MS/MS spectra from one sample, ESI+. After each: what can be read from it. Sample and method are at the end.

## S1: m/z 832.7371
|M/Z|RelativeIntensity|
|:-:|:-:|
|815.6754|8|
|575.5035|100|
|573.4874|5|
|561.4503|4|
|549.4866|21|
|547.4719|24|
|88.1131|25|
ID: The ion is C52H98NO6+. Estimated probability 0.96. It comes off at 564 s.
Peaks: 575.5035 C37H67O4+ | 573.4874 C37H65O4+ | 561.4503 C35H61O5+ | 549.4866 C35H65O4+ | 547.4719 C35H63O4+

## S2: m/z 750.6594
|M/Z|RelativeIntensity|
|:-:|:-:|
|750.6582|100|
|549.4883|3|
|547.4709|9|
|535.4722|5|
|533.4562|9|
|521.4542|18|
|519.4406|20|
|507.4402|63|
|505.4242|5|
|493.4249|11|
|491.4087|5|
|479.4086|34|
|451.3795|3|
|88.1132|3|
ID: [M+NH4]+ of TG 43:2, C46H84O6 (rule-based lipid annotation). It comes off at 564 s.
Peaks: 750.6582 C46H88NO6+ precursor | 549.4883 C35H65O4+ | 547.4709 C35H63O4+ | 535.4722 C34H63O4+ | 533.4562 C34H61O4+ | 521.4542 C33H61O4+ | 519.4406 C33H59O4+ | 507.4402 C32H59O4+ | 505.4242 C32H57O4+ | 493.4249 C31H57O4+ | 491.4087 C31H55O4+ | 479.4086 C30H55O4+ | 451.3795 C28H51O4+

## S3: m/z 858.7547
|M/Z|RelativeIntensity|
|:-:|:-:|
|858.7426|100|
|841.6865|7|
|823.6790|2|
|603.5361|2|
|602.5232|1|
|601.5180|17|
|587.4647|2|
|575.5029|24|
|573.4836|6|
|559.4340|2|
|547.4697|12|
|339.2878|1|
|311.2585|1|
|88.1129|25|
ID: The ion is C54H100NO6+. Class: Glycerolipids. Estimated probability 0.98. It comes off at 566 s.
Peaks: 603.5361 C39H71O4+ | 601.5180 C39H69O4+ | 587.4647 C37H63O5+ | 575.5029 C37H67O4+ | 559.4340 C35H59O5+ | 547.4697 C35H63O4+ | 339.2878 C21H39O3+ | 311.2585 C19H35O3+

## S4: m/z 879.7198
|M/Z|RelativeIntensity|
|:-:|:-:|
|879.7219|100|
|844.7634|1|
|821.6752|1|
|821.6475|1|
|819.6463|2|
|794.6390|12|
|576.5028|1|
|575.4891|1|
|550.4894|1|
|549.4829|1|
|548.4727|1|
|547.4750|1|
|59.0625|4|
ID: The ion is C55H95N2O6+. This ion alone may not settle the call. Estimated probability 0.91. It comes off at 566 s.
Peaks: 879.7219 C55H95N2O6+ precursor | 821.6752 C52H89N2O5+ (C3H6O lost) | 821.6475 C52H87NO6+• | 819.6463 C53H87O6+ (C2H8N2 lost) | 794.6390 C51H86O6+• | 576.5028 C39H64N2O+• | 549.4829 C30H65N2O6+

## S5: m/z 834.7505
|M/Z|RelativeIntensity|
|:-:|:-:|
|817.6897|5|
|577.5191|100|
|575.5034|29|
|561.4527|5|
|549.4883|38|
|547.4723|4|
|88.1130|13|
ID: The ion is C52H100NO6+. Class: Glycerolipids. Estimated probability 0.99. It comes off at 575 s.
Peaks: 577.5191 C37H69O4+ | 575.5034 C37H67O4+ | 549.4883 C35H65O4+ | 547.4723 C35H63O4+

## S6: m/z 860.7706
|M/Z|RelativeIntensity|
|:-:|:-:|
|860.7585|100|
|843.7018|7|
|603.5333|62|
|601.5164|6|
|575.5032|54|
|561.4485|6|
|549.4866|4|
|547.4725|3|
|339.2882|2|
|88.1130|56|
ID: The ion is C54H102NO6+. Estimated probability 0.97. It comes off at 578 s.
Peaks: 603.5333 C39H71O4+ | 601.5164 C39H69O4+ | 575.5032 C37H67O4+ | 561.4485 C35H61O5+ | 549.4866 C35H65O4+ | 547.4725 C35H63O4+ | 339.2882 C21H39O3+

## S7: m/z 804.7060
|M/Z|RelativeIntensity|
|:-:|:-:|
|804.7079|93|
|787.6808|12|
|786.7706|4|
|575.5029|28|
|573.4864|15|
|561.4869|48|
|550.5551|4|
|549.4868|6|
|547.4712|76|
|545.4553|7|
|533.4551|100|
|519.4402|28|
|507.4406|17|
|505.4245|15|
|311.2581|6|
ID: Lipid: TG 47:3 (C50H90O6, [M+NH4]+). Only the total of carbons and double bonds is known. It comes off at 585 s.
Peaks: 804.7079 C50H94NO6+ precursor | 787.6808 C50H91O6+ (NH3 lost) | 575.5029 C37H67O4+ | 573.4864 C37H65O4+ | 561.4869 C36H65O4+ | 550.5551 C36H72NO2+ | 549.4868 C35H65O4+ | 547.4712 C35H63O4+ | 545.4553 C35H61O4+ | 533.4551 C34H61O4+ | 519.4402 C33H59O4+ | 507.4406 C32H59O4+ | 505.4245 C32H57O4+ | 311.2581 C19H35O3+

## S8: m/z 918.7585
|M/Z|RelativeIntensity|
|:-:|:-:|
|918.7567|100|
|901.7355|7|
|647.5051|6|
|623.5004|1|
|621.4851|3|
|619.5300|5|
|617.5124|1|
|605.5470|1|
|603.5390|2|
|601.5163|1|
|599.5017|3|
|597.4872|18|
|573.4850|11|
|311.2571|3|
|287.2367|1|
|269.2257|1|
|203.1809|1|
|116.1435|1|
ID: triacylglycerol; TG 56:9; C59H96O6; [M+NH4]+. It comes off at 591 s.
Peaks: 918.7567 C59H100NO6+ precursor | 647.5051 C43H67O4+ | 623.5004 C41H67O4+ | 621.4851 C41H65O4+ | 619.5300 C39H71O5+ | 617.5124 C39H69O5+ | 605.5470 C39H73O4+ | 603.5390 C42H69NO+• | 601.5163 C39H69O4+ | 599.5017 C39H67O4+ | 597.4872 C39H65O4+ | 573.4850 C37H65O4+ | 311.2571 C19H35O3+ | 287.2367 C20H31O+ | 269.2257 C20H29+ | 116.1435 C7H18N+

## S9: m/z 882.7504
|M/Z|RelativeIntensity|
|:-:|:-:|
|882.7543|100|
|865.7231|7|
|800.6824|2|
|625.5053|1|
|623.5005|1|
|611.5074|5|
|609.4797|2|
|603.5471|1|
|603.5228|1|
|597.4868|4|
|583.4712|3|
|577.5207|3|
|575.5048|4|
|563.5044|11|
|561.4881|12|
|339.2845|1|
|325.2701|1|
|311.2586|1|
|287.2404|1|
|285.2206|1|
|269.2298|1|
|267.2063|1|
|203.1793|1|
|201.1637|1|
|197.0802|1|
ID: triacylglycerol; TG 53:6; C56H96O6; [M+NH4]+. It comes off at 603 s.
Peaks: 882.7543 C56H100NO6+ precursor | 865.7231 C56H97O6+ (NH3 lost) | 625.5053 C40H67NO4+• | 623.5005 C41H67O4+ | 603.5471 C43H71O+ | 597.4868 C39H65O4+ | 583.4712 C38H63O4+ | 577.5207 C37H69O4+ | 575.5048 C37H67O4+ | 563.5044 C36H67O4+ | 561.4881 C36H65O4+ | 311.2586 C19H35O3+ | 285.2206 C20H29O+ | 203.1793 C15H23+ | 201.1637 C15H21+ | 197.0802 C10H13O4+

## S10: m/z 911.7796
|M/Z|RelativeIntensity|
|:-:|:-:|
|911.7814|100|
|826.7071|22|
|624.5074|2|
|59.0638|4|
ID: The ion is C57H103N2O6+. This ion alone may not settle the call. Estimated probability 0.97. It comes off at 603 s.
Peaks: 911.7814 C57H103N2O6+ precursor | 826.7071 C56H92NO3+ (CH11NO3 lost)

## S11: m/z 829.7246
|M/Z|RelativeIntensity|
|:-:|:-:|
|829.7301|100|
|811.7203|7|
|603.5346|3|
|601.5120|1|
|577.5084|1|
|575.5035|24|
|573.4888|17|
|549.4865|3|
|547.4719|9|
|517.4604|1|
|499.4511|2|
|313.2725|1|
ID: C53H97O6+; most likely C53H96O6 as [M+H]+. No structure assigned. Estimated probability 0.98. It comes off at 610 s.
Peaks: 829.7301 C53H97O6+ precursor | 811.7203 C53H95O5+ (H2O lost) | 603.5346 C39H71O4+ | 575.5035 C37H67O4+ | 573.4888 C37H65O4+ | 549.4865 C35H65O4+ | 547.4719 C35H63O4+ | 517.4604 C34H61O3+ | 499.4511 C34H59O2+ | 313.2725 C19H37O3+

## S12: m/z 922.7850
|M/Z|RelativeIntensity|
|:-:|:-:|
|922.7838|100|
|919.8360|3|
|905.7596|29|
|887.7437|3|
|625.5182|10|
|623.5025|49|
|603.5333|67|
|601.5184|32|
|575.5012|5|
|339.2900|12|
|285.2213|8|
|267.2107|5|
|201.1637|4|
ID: Level 3: TG 56:7 | C59H100O6 | [M+NH4]+. It comes off at 613 s.
Peaks: 922.7838 C59H104NO6+ precursor | 905.7596 C59H101O6+ (NH3 lost) | 887.7437 C59H99O5+ (H2O + NH3 lost) | 625.5182 C41H69O4+ | 623.5025 C41H67O4+ | 603.5333 C39H71O4+ | 601.5184 C39H69O4+ | 575.5012 C37H67O4+ | 339.2900 C21H39O3+ | 285.2213 C20H29O+ | 267.2107 C20H27+ | 201.1637 C15H21+

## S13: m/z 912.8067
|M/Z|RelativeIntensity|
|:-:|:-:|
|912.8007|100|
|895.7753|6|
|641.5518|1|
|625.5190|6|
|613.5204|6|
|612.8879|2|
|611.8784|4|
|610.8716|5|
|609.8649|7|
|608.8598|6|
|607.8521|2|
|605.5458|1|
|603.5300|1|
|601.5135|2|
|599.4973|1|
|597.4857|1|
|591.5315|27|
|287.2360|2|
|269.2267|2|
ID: C58H106NO6+; most likely C58H102O6 as [M+NH4]+. No structure assigned. Class: Glycerolipids. Estimated probability 0.96. It comes off at 628 s.
Peaks: 912.8007 C58H106NO6+ precursor | 895.7753 C58H103O6+ (NH3 lost) | 641.5518 C42H73O4+ | 625.5190 C41H69O4+ | 613.5204 C40H69O4+ | 597.4857 C39H65O4+ | 591.5315 C38H71O4+ | 287.2360 C20H31O+ | 269.2267 C20H29+

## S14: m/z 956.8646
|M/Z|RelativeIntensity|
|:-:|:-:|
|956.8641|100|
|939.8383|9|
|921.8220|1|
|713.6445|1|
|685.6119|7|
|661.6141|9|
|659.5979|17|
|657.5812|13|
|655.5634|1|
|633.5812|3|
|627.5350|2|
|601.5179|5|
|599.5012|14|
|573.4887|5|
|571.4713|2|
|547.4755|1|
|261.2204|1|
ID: Level 3: TG 58:4 | C61H110O6 | [M+NH4]+. Sum composition; the individual chains are not resolved. It comes off at 656 s.
Peaks: 956.8641 C61H114NO6+ precursor | 939.8383 C61H111O6+ (NH3 lost) | 921.8220 C61H109O5+ (H2O + NH3 lost) | 713.6445 C47H85O4+ | 685.6119 C45H81O4+ | 661.6141 C43H81O4+ | 659.5979 C43H79O4+ | 657.5812 C43H77O4+ | 655.5634 C43H75O4+ | 633.5812 C41H77O4+ | 627.5350 C41H71O4+ | 601.5179 C39H69O4+ | 599.5012 C39H67O4+ | 573.4887 C37H65O4+ | 571.4713 C37H63O4+ | 261.2204 C18H29O+

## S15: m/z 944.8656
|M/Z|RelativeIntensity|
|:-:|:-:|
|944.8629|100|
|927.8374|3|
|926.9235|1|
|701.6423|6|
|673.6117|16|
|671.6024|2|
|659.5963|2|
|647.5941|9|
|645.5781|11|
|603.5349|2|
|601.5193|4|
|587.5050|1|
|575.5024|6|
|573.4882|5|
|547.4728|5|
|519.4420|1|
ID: triacylglycerol; TG 57:3; C60H110O6; [M+NH4]+. It comes off at 661 s.
Peaks: 944.8629 C60H114NO6+ precursor | 927.8374 C60H111O6+ (NH3 lost) | 701.6423 C46H85O4+ | 673.6117 C44H81O4+ | 659.5963 C43H79O4+ | 647.5941 C42H79O4+ | 645.5781 C42H77O4+ | 603.5349 C39H71O4+ | 601.5193 C39H69O4+ | 587.5050 C38H67O4+ | 575.5024 C37H67O4+ | 573.4882 C37H65O4+ | 547.4728 C35H63O4+ | 519.4420 C33H59O4+

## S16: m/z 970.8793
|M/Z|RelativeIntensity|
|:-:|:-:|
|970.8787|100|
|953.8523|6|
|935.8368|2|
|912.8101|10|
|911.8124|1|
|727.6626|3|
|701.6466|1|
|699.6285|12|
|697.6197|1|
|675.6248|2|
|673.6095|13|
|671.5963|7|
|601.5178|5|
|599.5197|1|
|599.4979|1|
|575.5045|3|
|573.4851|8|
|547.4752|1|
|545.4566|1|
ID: Lipid: TG 59:4 (C62H112O6, [M+NH4]+). It comes off at 662 s.
Peaks: 970.8787 C62H116NO6+ precursor | 953.8523 C62H113O6+ (NH3 lost) | 935.8368 C62H111O5+ (H2O + NH3 lost) | 912.8101 C59H108O6+• | 727.6626 C48H87O4+ | 701.6466 C46H85O4+ | 699.6285 C46H83O4+ | 675.6248 C44H83O4+ | 673.6095 C44H81O4+ | 671.5963 C44H79O4+ | 601.5178 C39H69O4+ | 575.5045 C37H67O4+ | 573.4851 C37H65O4+ | 545.4566 C35H61O4+

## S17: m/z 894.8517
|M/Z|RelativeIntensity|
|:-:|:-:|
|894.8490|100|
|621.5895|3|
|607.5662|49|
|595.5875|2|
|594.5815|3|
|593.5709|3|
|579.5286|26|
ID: C56H112NO6+; most likely C56H108O6 as [M+NH4]+. No structure assigned. Class: Glycerolipids. Estimated probability 0.97. It comes off at 670 s.
Peaks: 894.8490 C56H112NO6+ precursor | 607.5662 C39H75O4+ | 594.5815 C38H76NO3+

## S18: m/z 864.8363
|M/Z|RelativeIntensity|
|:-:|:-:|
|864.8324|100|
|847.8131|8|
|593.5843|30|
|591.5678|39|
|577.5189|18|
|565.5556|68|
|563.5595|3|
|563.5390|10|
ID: Ion formula probably C55H110NO5+. It comes off at 674 s.
Peaks: 864.8324 C55H110NO5+ precursor | 847.8131 C55H107O5+ (NH3 lost) | 593.5843 C39H77O3+ | 591.5678 C39H75O3+ | 565.5556 C37H73O3+ | 563.5390 C37H71O3+

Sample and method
Study design: Aedes albopictus were reared under short-day (diapause-inducing) or long-day (diapause-averting) photoperiod. Eggs were snap-frozen 11 days after oviposition. The study compares metabolomic and lipidomic profiles of diapausing and non-diapausing eggs.
Run type: pooled QC
Method: QTOF positive mode
Title: Metabolomics Workbench ST000722 - GNPS - Metabolomics of Diapause in Aedes albopictus
Keywords: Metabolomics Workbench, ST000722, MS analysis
